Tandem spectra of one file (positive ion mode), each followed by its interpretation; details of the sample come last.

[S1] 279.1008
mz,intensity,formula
56.050,24,C3H6N+
70.065,85,C4H8N+
72.081,13,C4H10N+
81.034,12,C5H5O+
84.045,54,C4H6NO+
84.081,29,C5H10N+
86.097,31,C5H12N+
102.055,11,C4H8NO2+
104.053,76,C4H10NS+
112.051,70,
120.081,14,C8H10N+
129.102,14,C6H13N2O+
130.050,16,C5H8NO3+
133.032,63,C5H9O2S+
150.058,100,C5H12NO2S+
152.057,50,
156.102,11,C8H14NO2+
214.144,12,
234.113,11,
242.139,13,
260.149,16,
261.087,16,
Interpretation: [M+H]+ of C10H18N2O5S: gamma-Glutamylmethionine, CSCCC(NC(=O)CCC(N)C(=O)O)C(=O)O, or an isomer much like it. Class: Carboxylic acids and derivatives. RT 28 s.
Ranked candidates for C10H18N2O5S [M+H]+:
- 0.48 gamma-Glutamylmethionine, CSCCC(NC(=O)CCC(N)C(=O)O)C(=O)O
- 0.52 other

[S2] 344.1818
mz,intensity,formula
70.065,53,C4H8N+
72.081,28,C4H10N+
84.081,7,C5H10N+
86.097,73,C5H12N+
105.033,6,C7H5O+
110.071,5,C5H8N3+
112.050,7,C4H6N3O+
116.071,100,C5H10NO2+
129.102,8,C6H13N2O+
140.069,5,
156.078,5,
163.075,5,C10H11O2+
182.129,8,C9H16N3O+
183.113,20,C9H15N2O2+
190.063,6,
196.061,5,C9H10NO4+
201.124,8,C9H17N2O3+
211.107,5,C10H15N2O3+
229.118,7,C10H17N2O4+
231.098,29,C9H15N2O5+
250.075,5,
327.120,6,
Interpretation: C15H26N3O6+; most likely C15H25N3O6 as [M+H]+. No structure assigned. Class: Polypeptides. RT 38 s.
Ranked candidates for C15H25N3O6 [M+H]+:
- 0.49 Ile-Asp-Pro, CCC(C)C(N)C(=O)NC(CC(=O)O)C(=O)N1CCCC1C(=O)O
- 0.11 Leu-Asp-Pro, CC(C)CC(N)C(=O)NC(CC(=O)O)C(=O)N1CCCC1C(=O)O
- 0.40 other

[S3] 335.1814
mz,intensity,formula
60.045,5,C2H6NO+
64.883,5,
70.066,10,C4H8N+
72.081,6,C4H10N+
84.045,6,C4H6NO+
84.081,6,C5H10N+
86.096,40,C5H12N+
110.071,7,
115.050,9,C4H7N2O2+
122.060,35,C7H8NO+
124.039,5,C6H6NO2+
124.076,20,C7H10NO+
132.102,24,C6H14NO2+
140.071,5,C7H10NO2+
157.061,23,C6H9N2O3+
158.081,16,C7H12NO3+
164.107,5,C10H14NO+
175.071,18,C6H11N2O4+
203.067,11,C7H11N2O5+
235.144,22,C13H19N2O2+
281.149,100,C14H21N2O4+ (loss of 3 H2O)
317.172,6,C14H25N2O6+ (loss of H2O)
Interpretation: Ion formula probably C14H27N2O7+. RT 39 s.

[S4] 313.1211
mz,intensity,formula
56.050,5,C3H6N+
67.920,4,
67.978,5,
70.065,9,C4H8N+
72.081,8,C4H10N+
84.081,9,C5H10N+
104.053,40,C4H10NS+
110.071,5,
116.071,8,C5H10NO2+
118.086,9,C5H12NO2+
136.076,100,C8H10NO+
147.113,6,C6H15N2O2+
150.058,6,C5H12NO2S+
171.150,5,
195.066,10,C10H11O4+
266.912,6,
313.122,6,precursor
Interpretation: C14H21N2O4S+; most likely C14H20N2O4S as [M+H]+. No structure assigned. Class: Carboxylic acids and derivatives. RT 46 s.
Ranked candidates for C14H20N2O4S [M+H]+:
- 0.09 Tyr-Met, CSCCC(NC(=O)C(N)Cc1ccc(O)cc1)C(=O)O
- 0.09 Methionyl-tyrosine, CSCCC(N)C(=O)NC(Cc1ccc(O)cc1)C(=O)O
- 0.82 other

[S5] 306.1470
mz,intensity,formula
55.989,3,
70.065,3,C4H8N+
72.081,52,C4H10N+
84.081,4,C5H10N+
86.096,7,C5H12N+
98.103,3,
104.053,21,C4H10NS+
113.070,3,C5H9N2O+
129.102,100,C6H13N2O+
133.032,14,C5H9O2S+
150.058,46,C5H12NO2S+
157.098,16,
175.072,4,
207.080,5,C7H15N2O3S+ (loss of C5H9NO)
245.752,3,
288.974,3,
Interpretation: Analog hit: a known compound | CSCCC(NC(=O)C(N)C(C)C)C(=O)O | [M+H]+ | delta +57.0215 | +C2H3NO. 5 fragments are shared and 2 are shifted. Likely C12H23N3O4S, observed as [M+H]+. The formula is firmer than the structure. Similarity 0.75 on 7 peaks. RT 46 s.

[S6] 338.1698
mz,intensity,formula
70.066,9,C4H8N+
72.081,64,C4H10N+
81.034,6,C5H5O+
84.081,8,C5H10N+
86.096,16,C5H12N+
114.156,8,
120.081,39,C8H10N+
123.044,7,C7H7O2+
129.102,100,C6H13N2O+
136.076,32,C8H10NO+
157.097,13,C7H13N2O2+
165.055,13,C9H9O3+
166.087,11,C9H12NO2+
182.081,47,C9H12NO3+
188.071,17,C11H10NO2+
213.111,9,
315.887,8,
Interpretation: C16H24N3O5+; most likely C16H23N3O5 as [M+H]+. No structure assigned. RT 52 s.
Ranked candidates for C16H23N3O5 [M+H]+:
- 0.19 Gly-Val-Tyr, CC(C)C(NC(=O)CN)C(=O)NC(Cc1ccc(O)cc1)C(=O)O
- 0.04 Val-Gly-Tyr, CC(C)C(N)C(=O)NCC(=O)NC(Cc1ccc(O)cc1)C(=O)O
- 0.77 other

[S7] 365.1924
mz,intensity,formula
52.945,6,
58.065,13,C3H8N+
72.081,14,C4H10N+
86.060,100,C4H8NO+
86.097,75,C5H12N+
116.071,8,C5H10NO2+
128.107,46,C7H14NO+
132.102,54,C6H14NO2+
157.134,11,C8H17N2O+
199.144,16,C10H19N2O2+
203.139,54,C9H19N2O3+
245.150,88,C11H21N2O4+
281.149,43,C14H21N2O4+ (loss of CH8O4)
339.099,6,
346.206,9,
Interpretation: C15H29N2O8+; most likely C15H28N2O8 as [M+H]+. No structure assigned. Class: Carboxylic acids and derivatives. RT 54 s.

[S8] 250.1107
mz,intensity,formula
61.011,5,C2H5S+
70.065,7,
72.081,23,
81.070,6,C6H9+
86.097,11,
102.064,4,
104.053,5,
109.065,8,C7H9O+
137.060,100,C8H9O2+
155.070,33,C8H11O3+ (loss of C2H9NOS)
173.081,29,C8H13O4+ (loss of C2H7NS)
200.871,4,
203.939,8,
226.924,9,
226.954,8,
233.084,54,C10H17O4S+ (loss of NH3)
Interpretation: Ion formula C10H20NO4S+; adduct and structure open. RT 58 s.

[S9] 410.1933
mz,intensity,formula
72.081,100,C4H10N+
87.056,7,C3H7N2O+
102.055,26,C4H8NO2+
139.860,6,
182.081,13,C9H12NO3+
201.123,76,C9H17N2O3+
229.118,43,C10H17N2O4+
247.108,13,C13H15N2O3+
293.112,12,C14H17N2O5+
Interpretation: C19H28N3O7+; most likely C19H27N3O7 as [M+H]+. No structure assigned. Class: Polypeptides. RT 72 s.
Ranked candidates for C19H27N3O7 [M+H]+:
- 0.44 Val-Glu-Tyr, CC(C)C(N)C(=O)NC(CCC(=O)O)C(=O)NC(Cc1ccc(O)cc1)C(=O)O
- 0.05 Glu-Val-Tyr, CC(C)C(NC(=O)C(N)CCC(=O)O)C(=O)NC(Cc1ccc(O)cc1)C(=O)O
- 0.51 other

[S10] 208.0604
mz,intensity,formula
84.960,14,
102.970,4,
143.997,7,
149.060,7,C9H9O2+ (loss of CHNO2)
162.055,100,C9H8NO2+ (loss of CH2O2)
184.969,7,
208.060,19,precursor
Interpretation: C10H10NO4+; most likely C10H9NO4 as [M+H]+. No structure assigned. RT 80 s.

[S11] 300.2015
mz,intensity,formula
70.065,74,
72.081,5,
86.097,41,
89.060,100,C4H9O2+
116.070,76,
125.122,5,
133.086,49,C6H13O3+
141.102,27,
157.133,26,
169.097,14,
177.112,11,
283.175,38,C12H27O7+ (loss of NH3)
Interpretation: Ion formula C12H30NO7+; adduct and structure open. Class: Organooxygen compounds. RT 84 s.

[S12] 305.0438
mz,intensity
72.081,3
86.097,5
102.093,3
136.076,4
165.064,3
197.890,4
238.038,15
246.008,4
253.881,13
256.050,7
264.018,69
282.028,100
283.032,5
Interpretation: No annotation. RT 88 s.

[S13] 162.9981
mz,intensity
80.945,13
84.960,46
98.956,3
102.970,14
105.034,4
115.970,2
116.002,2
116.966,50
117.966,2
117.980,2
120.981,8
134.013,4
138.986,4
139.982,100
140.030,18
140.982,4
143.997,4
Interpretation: Unknown. RT 97 s.

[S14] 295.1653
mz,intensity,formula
55.943,3,
84.045,3,
84.081,4,C5H10N+
86.097,32,C5H12N+
119.050,3,
129.102,3,
136.076,100,C8H10NO+
137.079,3,
206.117,12,C12H16NO2+ (loss of C3H7NO2)
278.178,4,
295.166,4,precursor
Interpretation: [M+H]+ of C15H22N2O4: H-Tyr-Ile-OH, CCC(C)C(NC(=O)C(N)Cc1ccc(O)cc1)C(=O)O, or an isomer much like it. Class: Carboxylic acids and derivatives. RT 98 s.
Ranked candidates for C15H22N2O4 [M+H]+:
- 0.08 H-Tyr-Ile-OH, CCC(C)C(NC(=O)C(N)Cc1ccc(O)cc1)C(=O)O
- 0.08 H-Tyr-Leu-OH, CC(C)CC(NC(=O)C(N)Cc1ccc(O)cc1)C(=O)O
- 0.84 other

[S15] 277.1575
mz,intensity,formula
61.011,4,C2H5S+
70.065,46,C4H8N+
72.081,4,C4H10N+
84.081,8,C5H10N+
86.097,10,C5H12N+
118.069,100,C5H12NS+
120.081,9,C8H10N+
129.102,7,C6H13N2O+
213.922,11,
253.882,6,
277.158,20,precursor
Interpretation: C12H25N2O3S+; most likely C12H24N2O3S as [M+H]+. No structure assigned. Class: Carboxylic acids and derivatives. RT 117 s.

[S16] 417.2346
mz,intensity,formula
64.896,3,
70.065,10,C4H8N+
72.081,29,C4H10N+
81.011,4,
84.044,5,C4H6NO+
86.097,100,C5H12N+
95.916,4,
99.851,4,
102.055,10,C4H8NO2+
110.983,4,
129.102,5,C6H13N2O+
132.102,7,C6H14NO2+
141.066,9,C6H9N2O2+
157.097,4,C7H13N2O2+
159.077,18,C6H11N2O3+
187.072,26,C7H11N2O4+
197.129,8,C10H17N2O2+
201.126,5,
231.171,8,C11H23N2O3+
265.957,5,
Interpretation: C18H33N4O7+; most likely C18H32N4O7 as [M+H]+. No structure assigned. RT 122 s.

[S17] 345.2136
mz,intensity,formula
55.055,4,C4H7+
70.065,26,C4H8N+
72.081,100,C4H10N+
73.042,4,
84.081,7,C5H10N+
86.097,57,C5H12N+
87.055,7,C3H7N2O+
88.040,5,C3H6NO2+
103.885,4,
110.070,4,C5H8N3+
127.086,14,C6H11N2O+
129.102,7,C6H13N2O+
132.102,7,C6H14NO2+
136.076,6,C8H10NO+
141.102,9,C7H13N2O+
146.836,4,
152.070,5,C8H10NO2+
169.098,7,C8H13N2O2+
186.124,73,C8H16N3O2+
187.108,25,C8H15N2O3+
214.119,20,C9H16N3O3+
228.133,7,
Interpretation: C15H29N4O5+; most likely C15H28N4O5 as [M+H]+. No structure assigned. RT 122 s.
Ranked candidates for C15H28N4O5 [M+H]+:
- 0.11 Asn-Val-Ile, CCC(C)C(NC(=O)C(NC(=O)C(N)CC(N)=O)C(C)C)C(=O)O
- 0.05 Asn-Val-Leu, CC(C)CC(NC(=O)C(NC(=O)C(N)CC(N)=O)C(C)C)C(=O)O
- 0.84 other

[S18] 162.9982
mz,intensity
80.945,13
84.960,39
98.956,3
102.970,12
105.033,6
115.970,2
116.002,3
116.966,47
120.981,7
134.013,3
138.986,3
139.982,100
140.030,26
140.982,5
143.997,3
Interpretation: Unassigned. RT 128 s.

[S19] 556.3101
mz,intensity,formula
70.065,62,C4H8N+
72.081,8,C4H10N+
86.097,16,C5H12N+
133.061,9,C4H9N2O3+
183.112,5,C9H15N2O2+
184.984,4,
200.140,71,C9H18N3O2+
213.087,7,C9H13N2O4+
221.973,5,
228.134,37,C10H18N3O3+
230.114,100,
291.680,4,
327.202,8,
551.807,5,
Interpretation: C24H42N7O8+; most likely C24H41N7O8 as [M+H]+. No structure assigned. RT 129 s.
Ranked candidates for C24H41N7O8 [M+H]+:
- 0.12 CCC(C)C(NC(=O)C(N)CC(N)=O)C(=O)NC(C(=O)N1CCCC1C(=O)NC(CC(N)=O)C(=O)O)C(C)C (in silico)
- 0.03 CC(C)CC(NC(=O)C(N)CC(N)=O)C(=O)NC(C(=O)N1CCCC1C(=O)NC(CC(N)=O)C(=O)O)C(C)C (in silico)
- 0.85 other

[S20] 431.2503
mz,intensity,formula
65.005,5,
70.066,9,C4H8N+
72.081,100,C4H10N+
82.957,6,
86.097,95,C5H12N+
87.100,7,
102.055,27,C4H8NO2+
129.102,11,C6H13N2O+
132.102,25,C6H14NO2+
136.076,7,C8H10NO+
171.114,8,C8H15N2O2+
173.091,14,C7H13N2O3+
201.087,15,C8H13N2O4+
201.124,16,C9H17N2O3+
203.139,14,C9H19N2O3+
229.119,40,C10H17N2O4+
243.134,8,C11H19N2O4+
342.144,8,
Interpretation: C19H35N4O7+; most likely C19H34N4O7 as [M+H]+. No structure assigned. RT 130 s.

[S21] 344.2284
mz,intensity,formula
70.065,4,
72.081,8,
84.081,4,
86.097,10,
87.044,2,
89.060,100,C4H9O2+
107.070,3,
129.102,3,
133.086,61,C6H13O3+
144.066,4,
177.112,14,C8H17O4+
189.087,3,
239.149,3,
327.202,28,C14H31O8+ (loss of NH3)
328.205,2,
Interpretation: heptaethylene glycol, OCCOCCOCCOCCOCCOCCOCCO; C14H30O8, [M+NH4]+. No standard was run. Class: Organooxygen compounds. RT 130 s.
Ranked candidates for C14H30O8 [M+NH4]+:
- 0.95 heptaethylene glycol, OCCOCCOCCOCCOCCOCCOCCO
- 0.05 other

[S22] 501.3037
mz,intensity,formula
70.066,7,C4H8N+
72.081,14,C4H10N+
84.045,13,C4H6NO+
86.097,100,C5H12N+
101.071,8,C4H9N2O+
114.869,7,
129.066,9,C5H9N2O2+
130.050,49,C5H8NO3+
147.077,86,C5H11N2O3+
196.145,48,C10H18N3O+
197.129,29,C10H17N2O2+
214.119,29,C9H16N3O3+
214.155,50,C10H20N3O2+
215.139,8,C10H19N2O3+
224.140,24,C11H18N3O2+
242.150,28,C11H20N3O3+
260.161,35,C11H22N3O4+
337.223,13,
355.233,27,C17H31N4O4+
443.031,8,
481.828,7,
483.294,14,C22H39N6O6+ (loss of H2O)
Interpretation: C22H41N6O7+; most likely C22H40N6O7 as [M+H]+. No structure assigned. Class: Polypeptides. RT 131 s.
Ranked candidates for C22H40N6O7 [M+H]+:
- 0.11 CC(C)CC(NC(=O)C(N)CCC(N)=O)C(=O)NC(CC(C)C)C(=O)NC(CCC(N)=O)C(=O)O (in silico)
- 0.04 CCC(C)C(NC(=O)C(N)CCC(N)=O)C(=O)NC(CC(C)C)C(=O)NC(CCC(N)=O)C(=O)O (in silico)
- 0.85 other

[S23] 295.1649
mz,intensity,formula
70.066,5,C4H8N+
72.081,14,C4H10N+
84.044,5,C4H6NO+
84.081,17,C5H10N+
86.097,57,C5H12N+
91.054,3,
110.071,5,
120.081,5,C8H10N+
129.102,16,C6H13N2O+
132.102,5,C6H14NO2+
136.076,100,C8H10NO+
137.079,4,
285.840,3,
295.165,7,precursor
Interpretation: [M+H]+ of C15H22N2O4: H-Leu-Tyr-OH, CC(C)CC(N)C(=O)NC(Cc1ccc(O)cc1)C(=O)O, or an isomer much like it. Class: Carboxylic acids and derivatives. RT 131 s.
Ranked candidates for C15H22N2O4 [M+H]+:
- 0.45 H-Leu-Tyr-OH, CC(C)CC(N)C(=O)NC(Cc1ccc(O)cc1)C(=O)O
- 0.07 Ile-Tyr, CCC(C)C(N)C(=O)NC(Cc1ccc(O)cc1)C(=O)O
- 0.48 other

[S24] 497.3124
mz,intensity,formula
84.081,10,C5H10N+
86.096,3,C5H12N+
98.096,11,C6H12N+
100.076,7,C5H10NO+
107.049,3,C7H7O+
112.112,31,C7H14N+
129.139,22,C7H17N2+
147.044,12,C9H7O2+
155.118,7,C8H15N2O+
203.119,2,C12H15N2O+
204.102,18,C12H14NO2+
206.118,3,C12H16NO2+
220.133,3,C13H18NO2+
275.175,7,C16H23N2O2+
277.190,3,C16H25N2O2+
303.171,8,C17H23N2O3+
351.275,3,C19H35N4O2+
360.229,9,C20H30N3O3+
362.245,17,C20H32N3O3+
377.256,31,C20H33N4O3+
378.259,3,
497.313,100,precursor
Interpretation: C28H41N4O4+; most likely C28H40N4O4 as [M+H]+. No structure assigned. RT 133 s.
Ranked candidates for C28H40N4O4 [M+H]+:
- 0.20 O=C1CC(c2ccc(O)cc2)NCCCNCCCCN(C(=O)CCc2ccc(O)cc2)CCCN1 (in silico)
- 0.80 other

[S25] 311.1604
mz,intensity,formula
55.055,2,C4H7+
70.034,1,
70.066,5,C4H8N+
72.081,2,C4H10N+
73.029,1,C3H5O2+
84.081,5,C5H10N+
86.096,7,C5H12N+
101.060,4,C5H9O2+
120.081,2,C8H10N+
129.102,2,C6H13N2O+
132.081,8,C9H10N+
133.084,1,
178.086,2,C10H12NO2+
193.098,10,C10H13N2O2+
201.047,1,
211.108,12,C10H15N2O3+
248.022,2,
264.123,2,C14H18NO4+ (loss of CH5NO)
266.035,2,
288.929,2,
293.150,4,C15H21N2O4+ (loss of H2O)
311.160,100,precursor
Interpretation: Best formula C15H22N2O5 as [M+H]+; not identified further. RT 137 s.

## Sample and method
Species: Rattus norvegicus
Mass spectrometer: maXis
Preparation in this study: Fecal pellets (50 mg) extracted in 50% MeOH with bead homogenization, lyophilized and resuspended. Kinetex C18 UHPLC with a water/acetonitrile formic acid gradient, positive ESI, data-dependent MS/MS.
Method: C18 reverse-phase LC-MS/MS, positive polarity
Material: feces
Project: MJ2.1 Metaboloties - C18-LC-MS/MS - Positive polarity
